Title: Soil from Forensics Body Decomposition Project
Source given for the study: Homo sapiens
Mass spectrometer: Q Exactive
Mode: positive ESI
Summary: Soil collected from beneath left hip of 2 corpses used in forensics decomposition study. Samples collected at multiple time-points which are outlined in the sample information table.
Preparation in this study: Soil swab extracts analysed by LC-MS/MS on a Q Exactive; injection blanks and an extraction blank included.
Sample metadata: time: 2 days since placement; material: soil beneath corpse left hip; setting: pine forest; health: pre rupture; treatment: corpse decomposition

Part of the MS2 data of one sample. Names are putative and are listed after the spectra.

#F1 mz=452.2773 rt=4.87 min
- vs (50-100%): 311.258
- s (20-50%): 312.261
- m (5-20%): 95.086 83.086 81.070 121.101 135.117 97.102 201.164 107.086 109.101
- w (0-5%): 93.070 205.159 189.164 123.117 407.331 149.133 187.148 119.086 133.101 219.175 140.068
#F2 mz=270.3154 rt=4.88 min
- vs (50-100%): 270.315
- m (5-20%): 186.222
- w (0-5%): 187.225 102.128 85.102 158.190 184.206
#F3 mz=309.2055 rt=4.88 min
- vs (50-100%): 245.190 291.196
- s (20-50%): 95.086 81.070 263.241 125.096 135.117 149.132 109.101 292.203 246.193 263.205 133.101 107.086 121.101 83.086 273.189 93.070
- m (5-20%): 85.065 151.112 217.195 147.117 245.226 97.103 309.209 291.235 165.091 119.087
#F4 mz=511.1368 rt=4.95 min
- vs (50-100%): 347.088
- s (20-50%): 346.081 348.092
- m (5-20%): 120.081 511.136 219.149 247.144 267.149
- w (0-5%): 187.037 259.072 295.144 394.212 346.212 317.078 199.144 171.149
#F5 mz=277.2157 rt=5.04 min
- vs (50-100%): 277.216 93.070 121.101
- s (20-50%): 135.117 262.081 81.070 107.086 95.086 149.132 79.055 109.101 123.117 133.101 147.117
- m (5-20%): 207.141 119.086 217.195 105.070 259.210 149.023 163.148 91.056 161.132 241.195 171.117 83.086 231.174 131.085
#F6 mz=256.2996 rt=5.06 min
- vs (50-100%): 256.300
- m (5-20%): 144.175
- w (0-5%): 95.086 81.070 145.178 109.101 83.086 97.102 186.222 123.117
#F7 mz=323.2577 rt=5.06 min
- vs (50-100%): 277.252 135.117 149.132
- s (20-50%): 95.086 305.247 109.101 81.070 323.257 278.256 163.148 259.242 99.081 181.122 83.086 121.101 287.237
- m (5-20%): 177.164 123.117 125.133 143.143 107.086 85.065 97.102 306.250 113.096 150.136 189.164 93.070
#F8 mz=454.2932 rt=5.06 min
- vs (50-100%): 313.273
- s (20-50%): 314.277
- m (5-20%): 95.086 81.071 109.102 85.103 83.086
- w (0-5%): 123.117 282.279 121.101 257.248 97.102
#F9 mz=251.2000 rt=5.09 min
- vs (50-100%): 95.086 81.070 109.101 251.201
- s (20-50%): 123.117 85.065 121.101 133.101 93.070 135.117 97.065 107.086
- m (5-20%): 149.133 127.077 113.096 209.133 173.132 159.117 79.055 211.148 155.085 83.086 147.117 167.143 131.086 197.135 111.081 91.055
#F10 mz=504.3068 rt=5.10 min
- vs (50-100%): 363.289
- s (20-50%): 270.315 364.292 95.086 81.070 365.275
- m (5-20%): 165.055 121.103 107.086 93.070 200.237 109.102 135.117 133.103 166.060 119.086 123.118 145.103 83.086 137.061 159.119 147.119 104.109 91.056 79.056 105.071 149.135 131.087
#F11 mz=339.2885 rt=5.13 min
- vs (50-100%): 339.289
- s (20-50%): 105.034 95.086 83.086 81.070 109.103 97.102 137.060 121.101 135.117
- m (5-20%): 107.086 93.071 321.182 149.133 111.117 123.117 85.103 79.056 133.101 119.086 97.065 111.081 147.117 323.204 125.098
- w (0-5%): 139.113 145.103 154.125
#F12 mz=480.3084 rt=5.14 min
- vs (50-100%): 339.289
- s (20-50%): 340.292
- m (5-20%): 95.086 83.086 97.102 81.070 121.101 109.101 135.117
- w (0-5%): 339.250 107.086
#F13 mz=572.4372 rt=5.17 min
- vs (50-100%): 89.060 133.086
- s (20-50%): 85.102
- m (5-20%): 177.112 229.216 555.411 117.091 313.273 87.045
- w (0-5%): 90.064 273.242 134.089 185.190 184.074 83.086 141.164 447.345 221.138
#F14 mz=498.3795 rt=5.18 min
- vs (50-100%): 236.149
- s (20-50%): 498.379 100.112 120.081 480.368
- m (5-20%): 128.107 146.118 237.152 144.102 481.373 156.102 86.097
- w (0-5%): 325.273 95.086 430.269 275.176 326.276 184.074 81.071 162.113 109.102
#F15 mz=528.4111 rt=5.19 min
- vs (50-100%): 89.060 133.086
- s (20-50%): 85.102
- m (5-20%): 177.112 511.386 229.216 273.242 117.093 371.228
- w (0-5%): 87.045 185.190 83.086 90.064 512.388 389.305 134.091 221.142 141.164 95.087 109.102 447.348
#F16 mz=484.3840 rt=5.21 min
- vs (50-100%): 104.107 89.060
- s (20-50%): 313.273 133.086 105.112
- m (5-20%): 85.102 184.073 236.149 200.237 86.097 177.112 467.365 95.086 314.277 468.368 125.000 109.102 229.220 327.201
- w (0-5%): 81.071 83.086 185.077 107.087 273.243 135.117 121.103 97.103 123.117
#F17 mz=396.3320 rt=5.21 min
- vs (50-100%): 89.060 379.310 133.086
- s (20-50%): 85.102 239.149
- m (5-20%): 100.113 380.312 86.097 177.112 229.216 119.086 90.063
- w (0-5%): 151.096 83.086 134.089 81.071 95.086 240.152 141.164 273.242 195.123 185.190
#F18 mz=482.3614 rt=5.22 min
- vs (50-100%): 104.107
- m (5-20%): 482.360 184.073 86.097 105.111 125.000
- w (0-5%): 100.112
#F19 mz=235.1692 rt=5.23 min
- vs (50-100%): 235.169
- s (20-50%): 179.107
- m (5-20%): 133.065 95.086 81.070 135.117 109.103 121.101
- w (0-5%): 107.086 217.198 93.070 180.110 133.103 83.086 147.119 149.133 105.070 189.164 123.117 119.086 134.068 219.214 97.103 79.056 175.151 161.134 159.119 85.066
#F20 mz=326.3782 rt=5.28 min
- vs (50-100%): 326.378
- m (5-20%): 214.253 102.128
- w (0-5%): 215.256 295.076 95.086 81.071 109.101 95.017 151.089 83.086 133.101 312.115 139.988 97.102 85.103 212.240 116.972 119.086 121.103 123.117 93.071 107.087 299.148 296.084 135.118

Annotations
F1 (452.2773): Lipid: LPE 16:1 (C21H42NO7P, [M+H]+). Double-bond position and branching are not determined.
Fragment ions: 81.070 C6H9+ | 83.086 C6H11+ | 93.070 C7H9+ | 95.086 C7H11+ | 97.102 C7H13+ | 107.086 C8H11+ | 109.101 C8H13+ | 123.117 C9H15+ | 135.117 C10H15+ | 189.164 C14H21+ | 201.164 C15H21+ | 205.159 C14H21O+ | 311.258 C19H35O3+
F2 (270.3154): Ion formula C18H40N+; adduct and structure open. Class: Organonitrogen compounds.
Fragment ions: 85.102 C6H13+ | 102.128 C6H16N+ | 158.190 C10H24N+ | 186.222 C12H28N+ | 270.315 C18H40N+ (precursor)
F3 (309.2055): Ion formula C18H29O4+; adduct and structure open.
Fragment ions: 81.070 C6H9+ | 83.086 C6H11+ | 85.065 C5H9O+ | 93.070 C7H9+ | 95.086 C7H11+ | 107.086 C8H11+ | 109.101 C8H13+ | 125.096 C8H13O+ | 133.101 C10H13+ | 135.117 C10H15+ | 147.117 C11H15+ | 149.132 C11H17+ | 151.112 C10H15O+ | 165.091 C10H13O2+ | 217.195 C16H25+ | 245.190 C17H25O+ | 291.196 C18H27O3+ | 292.203 C18H28O3+• | 309.209 C18H29O4+ (precursor)
F4 (511.1368): Unassigned.
F5 (277.2157): Ion formula C18H29O2+; adduct and structure open.
Fragment ions: 79.055 C6H7+ | 81.070 C6H9+ | 83.086 C6H11+ | 93.070 C7H9+ | 95.086 C7H11+ | 105.070 C8H9+ | 107.086 C8H11+ | 109.101 C8H13+ | 119.086 C9H11+ | 123.117 C9H15+ | 131.085 C10H11+ | 133.101 C10H13+ | 135.117 C10H15+ | 147.117 C11H15+ | 149.132 C11H17+ | 161.132 C12H17+ | 163.148 C12H19+ | 217.195 C16H25+ | 231.174 C16H23O+ | 241.195 C18H25+ | 277.216 C18H29O2+ (precursor)
F6 (256.2996): Ion formula C17H38N+; adduct and structure open. Class: Organonitrogen compounds.
Fragment ions: 83.086 C6H11+ | 97.102 C7H13+ | 144.175 C9H22N+ | 186.222 C12H28N+ | 256.300 C17H38N+ (precursor)
F7 (323.2577): Likely formula C20H34O3 ([M+H]+, ion C20H35O3+). Class: Prenol lipids.
Possible structures for C20H34O3 [M+H]+ (probability): 0.13 Imbricatolic Acid, C=C1CCC2C(C)(C(=O)O)CCCC2(C)C1CCC(C)CCO | 0.87 something else
Fragment ions: 81.070 C6H9+ | 83.086 C6H11+ | 85.065 C5H9O+ | 93.070 C7H9+ | 95.086 C7H11+ | 97.102 C7H13+ | 99.081 C6H11O+ | 107.086 C8H11+ | 109.101 C8H13+ | 113.096 C7H13O+ | 123.117 C9H15+ | 125.133 C9H17+ | 135.117 C10H15+ | 143.143 C9H19O+ | 149.132 C11H17+ | 163.148 C12H19+ | 177.164 C13H21+ | 181.122 C11H17O2+ | 189.164 C14H21+ | 259.242 C19H31+ | 277.252 C19H33O+ | 287.237 C20H31O+ | 305.247 C20H33O2+ | 323.257 C20H35O3+ (precursor)
F8 (454.2932): Lipid: LPE 16:0 (C21H44NO7P, [M+H]+). Branching and the place of the chain on the backbone are not determined.
Fragment ions: 81.071 C6H9+ | 83.086 C6H11+ | 95.086 C7H11+ | 109.102 C8H13+ | 313.273 C19H37O3+
F9 (251.2000): Ion formula C16H27O2+; adduct and structure open.
Fragment ions: 79.055 C6H7+ | 81.070 C6H9+ | 83.086 C6H11+ | 85.065 C5H9O+ | 91.055 C7H7+ | 93.070 C7H9+ | 95.086 C7H11+ | 97.065 C6H9O+ | 107.086 C8H11+ | 109.101 C8H13+ | 111.081 C7H11O+ | 113.096 C7H13O+ | 123.117 C9H15+ | 131.086 C10H11+ | 133.101 C10H13+ | 135.117 C10H15+ | 147.117 C11H15+ | 149.133 C11H17+ | 167.143 C11H19O+ | 173.132 C13H17+ | 251.201 C16H27O2+ (precursor)
F10 (504.3068): [M+H]+ of LPE 20:3, C25H46NO7P (rule-based lipid annotation).
Fragment ions: 81.070 C6H9+ | 83.086 C6H11+ | 93.070 C7H9+ | 95.086 C7H11+ | 107.086 C8H11+ | 109.102 C8H13+ | 119.086 C9H11+ | 135.117 C10H15+ | 165.055 C9H9O3+ | 200.237 C13H30N+ | 270.315 C18H40N+ | 363.289 C23H39O3+
F11 (339.2885): Ion formula C21H39O3+; adduct and structure open. Class: Glycerolipids. May be an in-source fragment of F12.
Fragment ions: 81.070 C6H9+ | 83.086 C6H11+ | 95.086 C7H11+ | 97.065 C6H9O+ | 97.102 C7H13+ | 105.034 C7H5O+ | 107.086 C8H11+ | 111.081 C7H11O+ | 111.117 C8H15+ | 119.086 C9H11+ | 123.117 C9H15+ | 133.101 C10H13+ | 135.117 C10H15+ | 137.060 C8H9O2+ | 147.117 C11H15+ | 149.133 C11H17+ | 339.289 C21H39O3+ (precursor)
F12 (480.3084): [M+H]+ of LPE 18:1, C23H46NO7P (rule-based lipid annotation).
Fragment ions: 81.070 C6H9+ | 83.086 C6H11+ | 95.086 C7H11+ | 97.102 C7H13+ | 109.101 C8H13+ | 135.117 C10H15+ | 339.289 C21H39O3+
F13 (572.4372): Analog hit: Polidocanol | CCCCCCCCCCCCOCCOCCOCCOCCOCCOCCOCCOCCOCCO | [M+NH4]+ | delta -28.0313 | -C2H4. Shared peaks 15, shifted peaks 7. So [M+NH4]+ of C28H58O10. Probably C2H4 fewer (chain two carbons shorter); the site is not known. The formula is firmer than the structure.
Fragment ions: 83.086 C6H11+ | 85.102 C6H13+ | 87.045 C4H7O2+ | 89.060 C4H9O2+ | 117.091 C6H13O2+ | 133.086 C6H13O3+ | 141.164 C10H21+ | 177.112 C8H17O4+ | 185.190 C12H25O+ | 221.138 C10H21O5+ | 229.216 C14H29O2+ | 273.242 C16H33O3+ | 555.411 C28H59O10+
F14 (498.3795): LDGTS 18:2, C28H51NO6, [M+H]+; lyso-DGTS or lyso-DGTA betaine lipid by its class-specific fragments. The chain is known only by its carbons and double bonds.
Fragment ions: 95.086 C7H11+ | 100.112 C6H14N+ | 120.081 C8H10N+ | 128.107 C7H14NO+ | 144.102 C7H14NO2+ | 146.118 C7H16NO2+ | 156.102 C8H14NO2+ | 236.149 C10H22NO5+ | 325.273 C20H37O3+ | 480.368 C28H50NO5+ | 498.379 C28H52NO6+ (precursor)
F15 (528.4111): Likely formula C26H54O9 ([M+NH4]+, ion C26H58NO9+). Class: Organooxygen compounds.
Possible structures for C26H54O9 [M+NH4]+ (probability): 0.46 CCCCCCCCCCOCCOCCOCCOCCOCCOCCOCCOCCO | 0.05 CC(C)CCCCCCCOCCOCCOCCOCCOCCOCCOCCOCCO | 0.49 something else
Fragment ions: 83.086 C6H11+ | 85.102 C6H13+ | 87.045 C4H7O2+ | 89.060 C4H9O2+ | 133.086 C6H13O3+ | 177.112 C8H17O4+ | 185.190 C12H25O+ | 229.216 C14H29O2+ | 273.242 C16H33O3+ | 371.228 C16H35O9+ | 511.386 C26H55O9+
F16 (484.3840): Ion formula C24H54NO8+; adduct and structure open. Class: Organooxygen compounds.
Fragment ions: 81.071 C6H9+ | 83.086 C6H11+ | 85.102 C6H13+ | 89.060 C4H9O2+ | 95.086 C7H11+ | 109.102 C8H13+ | 133.086 C6H13O3+ | 177.112 C8H17O4+ | 184.073 C9H12O4+• | 200.237 C13H30N+ | 236.149 C10H22NO5+ | 327.201 C14H31O8+
F17 (396.3320): Likely formula C20H42O6 ([M+NH4]+, ion C20H46NO6+). Class: Organooxygen compounds.
Possible structures for C20H42O6 [M+NH4]+ (probability): 0.52 2-[2-[2-[2-(2-decoxyethoxy)ethoxy]ethoxy]ethoxy]ethanol, CCCCCCCCCCOCCOCCOCCOCCOCCO | 0.06 CCCCC(C)CCCCOCCOCCOCCOCCOCCO | 0.05 CCCCCCC(C)CCOCCOCCOCCOCCOCCO | 0.04 CC(C)CCCCCCCOCCOCCOCCOCCOCCO | 0.04 CCCCCC(C)CCCOCCOCCOCCOCCOCCO | 0.29 something else
Fragment ions: 83.086 C6H11+ | 85.102 C6H13+ | 89.060 C4H9O2+ | 119.086 C9H11+ | 133.086 C6H13O3+ | 151.096 C6H15O4+ | 177.112 C8H17O4+ | 239.149 C10H23O6+
F18 (482.3614): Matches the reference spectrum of LPC O-16:0: C24H52NO6P, ion [M+H]+. Belongs to ether lysophosphatidylcholine.
Fragment ions: 86.097 C5H12N+ | 104.107 C5H14NO+ | 125.000 C2H6O4P+ | 184.073 C5H15NO4P+ | 482.360 C24H53NO6P+ (precursor)
F19 (235.1692): Likely formula C15H22O2 ([M+H]+, ion C15H23O2+).
Possible structures for C15H22O2 [M+H]+ (probability): 0.07 3,5-Di-tert-butylsalicylaldehyde, CC(C)(C)c1cc(C=O)c(O)c(C(C)(C)C)c1 | 0.07 3,5-Ditert-butyl-4-hydroxybenzaldehyde, CC(C)(C)c1cc(C=O)cc(C(C)(C)C)c1O | 0.86 something else
Fragment ions: 81.070 C6H9+ | 83.086 C6H11+ | 93.070 C7H9+ | 95.086 C7H11+ | 105.070 C8H9+ | 107.086 C8H11+ | 119.086 C9H11+ | 123.117 C9H15+ | 133.065 C9H9O+ | 135.117 C10H15+ | 149.133 C11H17+ | 179.107 C11H15O2+ | 189.164 C14H21+ | 235.169 C15H23O2+ (precursor)
F20 (326.3782): Ion formula C22H48N+; adduct and structure open. Class: Organonitrogen compounds.
Fragment ions: 83.086 C6H11+ | 97.102 C7H13+ | 102.128 C6H16N+ | 214.253 C14H32N+ | 326.378 C22H48N+ (precursor)
